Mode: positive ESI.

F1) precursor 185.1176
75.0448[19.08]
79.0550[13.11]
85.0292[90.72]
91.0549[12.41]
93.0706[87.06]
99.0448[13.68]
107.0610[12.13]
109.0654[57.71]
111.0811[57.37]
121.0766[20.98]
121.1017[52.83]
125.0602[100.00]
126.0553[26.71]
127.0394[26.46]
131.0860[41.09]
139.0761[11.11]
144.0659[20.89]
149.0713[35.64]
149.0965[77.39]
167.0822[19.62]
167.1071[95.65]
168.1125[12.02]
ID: Composition C10H17O3+; not identified further. Confidence 0.99. tR 6.9 min.
Fragment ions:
  167.1071 = C10H15O2+ loss of H2O
  149.0965 = C10H13O+ loss of 2 H2O
  139.0761 = C8H11O2+ loss of C2H6O
  131.0860 = C10H11+ loss of 3 H2O
  127.0394 = C6H7O3+ loss of C4H10
  125.0602 = C7H9O2+ loss of C3H8O
  121.1017 = C9H13+ loss of CH2O2 + H2O
  111.0811 = C7H11O+ loss of C3H6O2
  109.0654 = C7H9O+ loss of C3H8O2
  99.0448 = C5H7O2+ loss of C5H10O
  93.0706 = C7H9+ loss of C3H8O3
  91.0549 = C7H7+ loss of C3H10O3
  85.0292 = C4H5O2+ loss of C6H12O
  79.0550 = C6H7+ loss of C4H10O3
  75.0448 = C3H7O2+ loss of C7H10O

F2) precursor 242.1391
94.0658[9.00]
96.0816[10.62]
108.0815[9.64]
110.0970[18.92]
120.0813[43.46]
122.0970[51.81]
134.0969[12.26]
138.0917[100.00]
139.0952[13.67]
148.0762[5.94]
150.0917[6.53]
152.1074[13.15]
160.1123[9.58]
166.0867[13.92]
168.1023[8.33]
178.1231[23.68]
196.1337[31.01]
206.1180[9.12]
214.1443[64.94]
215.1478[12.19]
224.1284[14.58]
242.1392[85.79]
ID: Likely formula C12H19NO4 ([M+H]+, ion C12H20NO4+). Confidence 0.96. tR 6.8 min.
Fragment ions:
  242.1392 = C12H20NO4+ (precursor)
  224.1284 = C12H18NO3+ loss of H2O
  214.1443 = C11H20NO3+ loss of CO
  206.1180 = C12H16NO2+ loss of 2 H2O
  196.1337 = C11H18NO2+ loss of CH2O2
  178.1231 = C11H16NO+ loss of CH2O2 + H2O
  168.1023 = C9H14NO2+ loss of C3H6O2
  166.0867 = C9H12NO2+ loss of C3H8O2
  160.1123 = C11H14N+ loss of CH6O4
  152.1074 = C9H14NO+ loss of C3H6O3
  150.0917 = C9H12NO+ loss of C3H8O3
  148.0762 = C9H10NO+ loss of C3H10O3
  138.0917 = C8H12NO+ loss of C4H8O3
  134.0969 = C9H12N+ loss of C3H8O4
  122.0970 = C8H12N+ loss of C4H8O4
  120.0813 = C8H10N+ loss of C4H10O4
  110.0970 = C7H12N+ loss of C5H8O4
  108.0815 = C7H10N+ loss of C5H10O4
  96.0816 = C6H10N+ loss of C6H10O4
  94.0658 = C6H8N+ loss of C6H12O4

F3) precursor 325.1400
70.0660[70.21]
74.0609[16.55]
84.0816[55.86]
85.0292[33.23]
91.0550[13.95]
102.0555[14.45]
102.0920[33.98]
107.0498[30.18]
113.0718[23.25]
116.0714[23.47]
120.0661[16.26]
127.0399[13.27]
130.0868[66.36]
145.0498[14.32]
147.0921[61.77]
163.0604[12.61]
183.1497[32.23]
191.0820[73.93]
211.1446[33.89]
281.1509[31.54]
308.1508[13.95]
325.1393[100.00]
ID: Not annotated. tR 6.8 min.

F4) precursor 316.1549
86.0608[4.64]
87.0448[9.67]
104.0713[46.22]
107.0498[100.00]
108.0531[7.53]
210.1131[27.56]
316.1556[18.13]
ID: Likely formula C18H21NO4 ([M+H]+, ion C18H22NO4+). Confidence 0.95. tR 6.9 min.
Fragment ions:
  316.1556 = C18H22NO4+ (precursor)
  210.1131 = C11H16NO3+ loss of C7H6O
  107.0498 = C7H7O+
  104.0713 = C4H10NO2+
  87.0448 = C4H7O2+
  86.0608 = C4H8NO+

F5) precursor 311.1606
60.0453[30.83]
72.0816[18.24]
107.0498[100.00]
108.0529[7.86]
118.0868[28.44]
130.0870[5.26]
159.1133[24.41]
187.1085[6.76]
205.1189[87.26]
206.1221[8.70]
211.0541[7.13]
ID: Likely formula C15H22N2O5 ([M+H]+, ion C15H23N2O5+). Likely class: Carboxylic acids and derivatives. Confidence 0.99. tR 6.8 min.
Fragment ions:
  205.1189 = C8H17N2O4+ loss of C7H6O
  187.1085 = C8H15N2O3+ loss of C7H8O2
  159.1133 = C7H15N2O2+ loss of C8H8O3
  130.0870 = C6H12NO2+ loss of C9H11NO3
  118.0868 = C5H12NO2+ loss of C10H11NO3
  107.0498 = C7H7O+
  72.0816 = C4H10N+
  60.0453 = C2H6NO+

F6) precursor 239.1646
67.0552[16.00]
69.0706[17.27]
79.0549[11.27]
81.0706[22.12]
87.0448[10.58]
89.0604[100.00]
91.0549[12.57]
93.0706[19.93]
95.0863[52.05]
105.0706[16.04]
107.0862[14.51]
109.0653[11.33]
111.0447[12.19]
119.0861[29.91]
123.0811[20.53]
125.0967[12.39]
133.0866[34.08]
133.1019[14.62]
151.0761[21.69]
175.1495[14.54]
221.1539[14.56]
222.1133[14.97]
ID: Composition C14H23O3+; not identified further. Confidence 1.00. tR 6.8 min.
Fragment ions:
  221.1539 = C14H21O2+ loss of H2O
  175.1495 = C13H19+ loss of CH2O2 + H2O
  151.0761 = C9H11O2+ loss of C5H12O
  133.1019 = C10H13+ loss of C4H10O3
  125.0967 = C8H13O+ loss of C6H10O2
  123.0811 = C8H11O+ loss of C6H12O2
  119.0861 = C9H11+ loss of C5H12O3
  111.0447 = C6H7O2+ loss of C8H16O
  109.0653 = C7H9O+ loss of C7H14O2
  107.0862 = C8H11+ loss of C6H12O3
  105.0706 = C8H9+ loss of C6H14O3
  95.0863 = C7H11+ loss of C7H12O3
  93.0706 = C7H9+ loss of C7H14O3
  91.0549 = C7H7+ loss of C7H16O3
  87.0448 = C4H7O2+ loss of C10H16O
  81.0706 = C6H9+ loss of C8H14O3
  79.0549 = C6H7+ loss of C8H16O3
  69.0706 = C5H9+ loss of C9H14O3
  67.0552 = C5H7+ loss of C9H16O3

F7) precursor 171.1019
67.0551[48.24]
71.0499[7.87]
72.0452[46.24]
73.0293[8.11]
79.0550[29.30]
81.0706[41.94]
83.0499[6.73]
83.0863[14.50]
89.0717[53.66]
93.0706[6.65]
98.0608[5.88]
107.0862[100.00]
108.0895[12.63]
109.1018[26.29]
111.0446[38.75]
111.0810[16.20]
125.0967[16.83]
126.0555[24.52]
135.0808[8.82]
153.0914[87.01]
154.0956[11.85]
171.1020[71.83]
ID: Likely formula C9H14O3 ([M+H]+, ion C9H15O3+). Confidence 0.96. tR 6.9 min.
Fragment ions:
  171.1020 = C9H15O3+ (precursor)
  153.0914 = C9H13O2+ loss of H2O
  135.0808 = C9H11O+ loss of 2 H2O
  125.0967 = C8H13O+ loss of CH2O2
  111.0810 = C7H11O+ loss of C2H4O2
  111.0446 = C6H7O2+ loss of C3H8O
  109.1018 = C8H13+ loss of CH2O3
  107.0862 = C8H11+ loss of CH2O2 + H2O
  93.0706 = C7H9+ loss of C2H6O3
  83.0863 = C6H11+ loss of C3H4O3
  83.0499 = C5H7O+ loss of C4H8O2
  81.0706 = C6H9+ loss of C3H6O3
  79.0550 = C6H7+ loss of C3H8O3
  73.0293 = C3H5O2+ loss of C6H10O
  71.0499 = C4H7O+ loss of C5H8O2
  67.0551 = C5H7+ loss of C4H8O3

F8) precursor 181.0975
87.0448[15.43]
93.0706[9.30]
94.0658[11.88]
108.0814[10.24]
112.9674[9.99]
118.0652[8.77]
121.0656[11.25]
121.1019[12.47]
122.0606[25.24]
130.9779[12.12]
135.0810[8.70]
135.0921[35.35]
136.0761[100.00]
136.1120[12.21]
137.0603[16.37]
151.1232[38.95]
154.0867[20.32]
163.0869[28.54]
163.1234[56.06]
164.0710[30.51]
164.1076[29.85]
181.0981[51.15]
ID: Composition C9H13N2O2+; not identified further. Confidence 1.00. tR 6.9 min.
Fragment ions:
  181.0981 = C9H13N2O2+ (precursor)
  164.0710 = C9H10NO2+ loss of NH3
  163.0869 = C9H11N2O+ loss of H2O
  154.0867 = C8H12NO2+ loss of HCN
  137.0603 = C8H9O2+ loss of CH4N2
  136.0761 = C8H10NO+ loss of CH3NO
  135.0921 = C8H11N2+ loss of CH2O2
  122.0606 = C7H8NO+ loss of C2H5NO
  121.0656 = C8H9O+ loss of CH4N2O
  118.0652 = C8H8N+ loss of CH5NO2
  108.0814 = C7H10N+ loss of C2H3NO2
  94.0658 = C6H8N+ loss of C3H5NO2
  93.0706 = C7H9+ loss of C2H4N2O2
  87.0448 = C4H7O2+ loss of C5H6N2

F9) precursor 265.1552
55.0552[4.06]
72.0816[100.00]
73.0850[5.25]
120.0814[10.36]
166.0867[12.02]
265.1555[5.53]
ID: Valylphenylalanine, C14H20N2O3, [M+H]+, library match (level 2). SMILES NC(C(=O)NC(Cc1ccccc1)C(=O)O)C(C)C A positional isomer or stereoisomer could give the same spectrum. (Organic acids and derivatives > Carboxylic acids and derivatives). tR 6.8 min.
Fragment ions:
  265.1555 = C14H21N2O3+ (precursor)
  166.0867 = C9H12NO2+ (*NC(Cc1ccccc1)C(=O)O)
  120.0814 = C8H10N+ phenylalanine immonium
  72.0816 = C4H10N+ valine immonium
  55.0552 = C4H7+

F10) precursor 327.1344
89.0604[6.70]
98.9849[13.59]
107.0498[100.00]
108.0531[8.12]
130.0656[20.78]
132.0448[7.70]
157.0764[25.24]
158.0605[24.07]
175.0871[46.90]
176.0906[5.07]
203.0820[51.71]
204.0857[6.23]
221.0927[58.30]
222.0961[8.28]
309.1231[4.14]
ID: Likely formula C18H18N2O4 ([M+H]+, ion C18H19N2O4+). Confidence 0.97. tR 6.9 min.
Fragment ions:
  221.0927 = C11H13N2O3+ loss of C7H6O
  203.0820 = C11H11N2O2+ loss of C7H8O2
  175.0871 = C10H11N2O+ loss of C8H8O3
  158.0605 = C10H8NO+ loss of C8H11NO3
  157.0764 = C10H9N2+ loss of C8H10O4
  132.0448 = C8H6NO+ loss of C10H13NO3
  130.0656 = C9H8N+ loss of C9H11NO4
  107.0498 = C7H7O+

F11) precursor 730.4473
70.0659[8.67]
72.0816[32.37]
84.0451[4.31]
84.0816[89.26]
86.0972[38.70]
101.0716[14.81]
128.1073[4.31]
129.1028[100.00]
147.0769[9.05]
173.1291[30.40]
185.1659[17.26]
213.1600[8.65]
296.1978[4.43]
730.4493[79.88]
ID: Composition C32H60N9O10+; not identified further. Likely class: Carboxylic acids and derivatives. Confidence 0.97. tR 6.9 min.
Fragment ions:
  730.4493 = C32H60N9O10+ (precursor)
  296.1978 = C15H26N3O3+
  185.1659 = C10H21N2O+
  173.1291 = C8H17N2O2+
  147.0769 = C5H11N2O3+
  129.1028 = C6H13N2O+
  128.1073 = C7H14NO+
  101.0716 = C4H9N2O+
  86.0972 = C5H12N+
  84.0816 = C5H10N+
  84.0451 = C4H6NO+
  72.0816 = C4H10N+
  70.0659 = C4H8N+

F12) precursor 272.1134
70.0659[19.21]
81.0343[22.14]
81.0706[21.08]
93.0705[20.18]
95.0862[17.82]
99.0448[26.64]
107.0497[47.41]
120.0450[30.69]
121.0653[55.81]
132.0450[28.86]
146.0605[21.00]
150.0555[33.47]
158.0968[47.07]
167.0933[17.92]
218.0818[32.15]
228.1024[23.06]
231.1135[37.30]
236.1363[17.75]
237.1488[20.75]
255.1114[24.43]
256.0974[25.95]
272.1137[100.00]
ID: Likely formula C12H17NO6 ([M+H]+, ion C12H18NO6+). Confidence 0.98. tR 6.9 min.
Structure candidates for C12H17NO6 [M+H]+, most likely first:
  O=C(O)c1ccccc1NCC(O)C(O)C(O)CO (0.12)
  O=C(O)c1ccc(NCC(O)C(O)C(O)CO)cc1 (in silico) (0.04)
  something else (0.84)
Fragment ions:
  272.1137 = C12H18NO6+ (precursor)
  255.1114 = C12H17NO5+•
  218.0818 = C12H12NO3+ loss of 3 H2O
  167.0933 = C6H15O5+ loss of C6H3NO
  158.0968 = C11H12N+ loss of CH6O6
  150.0555 = C8H8NO2+ loss of C4H10O4
  146.0605 = C9H8NO+ loss of C3H10O5
  132.0450 = C8H6NO+ loss of C4H12O5
  121.0653 = C8H9O+ loss of C4H9NO5
  120.0450 = C7H6NO+ loss of C5H12O5
  107.0497 = C7H7O+ loss of C5H11NO5
  99.0448 = C5H7O2+ loss of C7H11NO4
  95.0862 = C7H11+ loss of C5H7NO6
  93.0705 = C7H9+ loss of C5H9NO6
  81.0706 = C6H9+ loss of C6H9NO6
  81.0343 = C5H5O+ loss of C7H13NO5
  70.0659 = C4H8N+

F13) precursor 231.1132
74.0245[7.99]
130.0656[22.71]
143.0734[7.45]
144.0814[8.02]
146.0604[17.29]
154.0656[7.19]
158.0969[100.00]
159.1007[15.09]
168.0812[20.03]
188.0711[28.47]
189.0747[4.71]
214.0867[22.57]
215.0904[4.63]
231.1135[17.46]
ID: Level 2: Tetrahydroharman-3-carboxylic acid | C13H14N2O2 | [M+H]+ | CC1NC(C(=O)O)Cc2c1[nH]c1ccccc21. tR 6.9 min.
Fragment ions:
  231.1135 = C13H15N2O2+ (precursor)
  214.0867 = C13H12NO2+ loss of NH3
  188.0711 = C11H10NO2+ loss of C2H5N
  168.0812 = C12H10N+ loss of CH5NO2
  158.0969 = C11H12N+ loss of C2H3NO2
  154.0656 = C11H8N+ loss of C2H7NO2
  146.0604 = C9H8NO+ loss of C4H7NO
  144.0814 = C10H10N+ loss of C3H5NO2
  130.0656 = C9H8N+ indolylmethyl (quinolinium)
  74.0245 = C2H4NO2+ loss of C11H11N

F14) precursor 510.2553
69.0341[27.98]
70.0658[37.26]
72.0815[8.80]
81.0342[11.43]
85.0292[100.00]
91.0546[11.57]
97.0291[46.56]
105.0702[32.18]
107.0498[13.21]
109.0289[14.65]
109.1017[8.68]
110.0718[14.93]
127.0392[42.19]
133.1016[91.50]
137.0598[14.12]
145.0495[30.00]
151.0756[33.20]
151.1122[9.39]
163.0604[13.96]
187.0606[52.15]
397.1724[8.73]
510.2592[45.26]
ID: Composition C22H40NO12+; not identified further. Confidence 0.98. tR 6.9 min.
Fragment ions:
  510.2592 = C22H40NO12+ (precursor)
  397.1724 = C16H29O11+ loss of C6H11NO
  187.0606 = C8H11O5+
  163.0604 = C6H11O5+
  151.1122 = C10H15O+
  151.0756 = C9H11O2+
  145.0495 = C6H9O4+
  137.0598 = C8H9O2+
  133.1016 = C10H13+
  127.0392 = C6H7O3+
  109.1017 = C8H13+
  109.0289 = C6H5O2+
  107.0498 = C7H7O+
  105.0702 = C8H9+
  97.0291 = C5H5O2+
  91.0546 = C7H7+
  85.0292 = C4H5O2+
  81.0342 = C5H5O+
  69.0341 = C4H5O+

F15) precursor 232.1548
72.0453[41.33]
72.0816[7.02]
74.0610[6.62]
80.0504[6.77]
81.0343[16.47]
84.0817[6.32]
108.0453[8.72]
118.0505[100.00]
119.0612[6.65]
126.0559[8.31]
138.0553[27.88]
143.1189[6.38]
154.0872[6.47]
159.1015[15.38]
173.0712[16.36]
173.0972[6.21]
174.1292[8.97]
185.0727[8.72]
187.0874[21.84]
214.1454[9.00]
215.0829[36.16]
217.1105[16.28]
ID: Composition C11H22NO4+; not identified further. Confidence 0.96. tR 6.8 min.
Fragment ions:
  214.1454 = C11H20NO3+ loss of H2O
  159.1015 = C8H15O3+ loss of C3H7NO
  154.0872 = C8H12NO2+ loss of C3H10O2
  126.0559 = C6H8NO2+ loss of C5H14O2
  118.0505 = C4H8NO3+ loss of C7H14O
  108.0453 = C6H6NO+ loss of C5H16O3
  84.0817 = C5H10N+ loss of C6H12O4
  81.0343 = C5H5O+ loss of C6H17NO3
  80.0504 = C5H6N+ loss of C6H16O4
  74.0610 = C3H8NO+ loss of C8H14O3
  72.0816 = C4H10N+ loss of C7H12O4
  72.0453 = C3H6NO+ loss of C8H16O3

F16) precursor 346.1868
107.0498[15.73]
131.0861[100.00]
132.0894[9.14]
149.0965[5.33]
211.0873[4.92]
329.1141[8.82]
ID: Likely formula C16H24O7 ([M+NH4]+, ion C16H28NO7+). Confidence 0.99. tR 6.8 min.
Structure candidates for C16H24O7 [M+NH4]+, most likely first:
  CC(C)(O)c1ccc(COC2OC(CO)C(O)C(O)C2O)cc1 (0.06)
  CC(O)CC(OC1OC(CO)C(O)C(O)C1O)c1ccccc1 (in silico) (0.05)
  CC(CC(O)c1ccccc1)OC1OC(CO)C(O)C(O)C1O (in silico) (0.03)
  something else (0.86)
Fragment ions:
  149.0965 = C10H13O+ loss of C6H15NO6
  131.0861 = C10H11+
  107.0498 = C7H7O+

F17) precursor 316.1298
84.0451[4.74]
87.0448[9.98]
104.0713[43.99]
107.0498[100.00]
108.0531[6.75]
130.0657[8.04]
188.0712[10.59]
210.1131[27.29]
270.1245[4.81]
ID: Composition C16H18N3O4+; not identified further. Likely class: Carboxylic acids and derivatives. Confidence 0.99. tR 6.9 min.
Fragment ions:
  270.1245 = C15H16N3O2+ loss of CH2O2
  188.0712 = C11H10NO2+ loss of C5H8N2O2
  130.0657 = C9H8N+ loss of C7H10N2O4
  107.0498 = C7H7O+
  104.0713 = C4H10NO2+
  87.0448 = C4H7O2+
  84.0451 = C4H6NO+

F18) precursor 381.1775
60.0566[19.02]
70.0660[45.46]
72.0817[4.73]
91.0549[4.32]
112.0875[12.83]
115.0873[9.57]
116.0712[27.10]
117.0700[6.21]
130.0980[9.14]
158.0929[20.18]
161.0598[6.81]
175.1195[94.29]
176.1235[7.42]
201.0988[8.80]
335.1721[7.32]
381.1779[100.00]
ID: Likely formula C17H24N4O6 ([M+H]+, ion C17H25N4O6+). Confidence 1.00. tR 6.8 min.
Structure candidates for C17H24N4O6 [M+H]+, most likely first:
  N=C(N)NCCCC(NC(=O)CC(O)(Cc1ccccc1)C(=O)O)C(=O)O (in silico) (0.14)
  something else (0.86)
Fragment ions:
  381.1779 = C17H25N4O6+ (precursor)
  201.0988 = C7H13N4O3+ loss of C10H12O3
  175.1195 = C6H15N4O2+
  161.0598 = C10H9O2+
  158.0929 = C6H12N3O2+
  130.0980 = C5H12N3O+
  117.0700 = C9H9+
  116.0712 = C5H10NO2+
  115.0873 = C5H11N2O+
  112.0875 = C5H10N3+
  91.0549 = C7H7+
  72.0817 = C4H10N+
  70.0660 = C4H8N+

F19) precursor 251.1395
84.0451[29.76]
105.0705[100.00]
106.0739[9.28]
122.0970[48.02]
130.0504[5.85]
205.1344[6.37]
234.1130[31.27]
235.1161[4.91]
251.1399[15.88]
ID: Likely formula C13H18N2O3 ([M+H]+, ion C13H19N2O3+). Likely class: Carboxylic acids and derivatives. Confidence 0.99. tR 6.9 min.
Structure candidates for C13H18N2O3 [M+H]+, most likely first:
  2-amino-5-oxo-5-(2-phenylethylamino)pentanoic acid, NC(CCC(=O)NCCc1ccccc1)C(=O)O (in silico) (0.23)
  something else (0.77)
Fragment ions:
  251.1399 = C13H19N2O3+ (precursor)
  234.1130 = C13H16NO3+ loss of NH3
  205.1344 = C12H17N2O+ loss of CH2O2
  130.0504 = C5H8NO3+ loss of C8H11N
  122.0970 = C8H12N+ loss of C5H7NO3
  105.0705 = C8H9+ loss of C5H10N2O3
  84.0451 = C4H6NO+ loss of C9H13NO2

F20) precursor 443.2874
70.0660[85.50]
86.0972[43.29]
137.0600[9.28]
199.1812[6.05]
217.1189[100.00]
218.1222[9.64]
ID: Likely formula C21H38N4O6 ([M+H]+, ion C21H39N4O6+). Likely class: Polypeptides. Confidence 0.99. tR 6.9 min.
Structure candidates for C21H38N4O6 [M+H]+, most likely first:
  CCC(C)C(N)C(=O)NC(C(=O)N1CCCC1C(=O)NC(C(=O)O)C(C)O)C(C)CC (in silico) (0.05)
  CCC(C)C(NC(=O)C(N)CC(C)C)C(=O)N1CCCC1C(=O)NC(C(=O)O)C(C)O (in silico) (0.04)
  CCC(C)C(N)C(=O)NC(CC(C)C)C(=O)N1CCCC1C(=O)NC(C(=O)O)C(C)O (in silico) (0.03)
  something else (0.88)
Fragment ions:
  217.1189 = C9H17N2O4+
  199.1812 = C11H23N2O+
  137.0600 = C8H9O2+
  86.0972 = C5H12N+
  70.0660 = C4H8N+

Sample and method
Sample origin: Cyrtopodium glutiniferum
Acquired on: Q Exactive Plus
Preparation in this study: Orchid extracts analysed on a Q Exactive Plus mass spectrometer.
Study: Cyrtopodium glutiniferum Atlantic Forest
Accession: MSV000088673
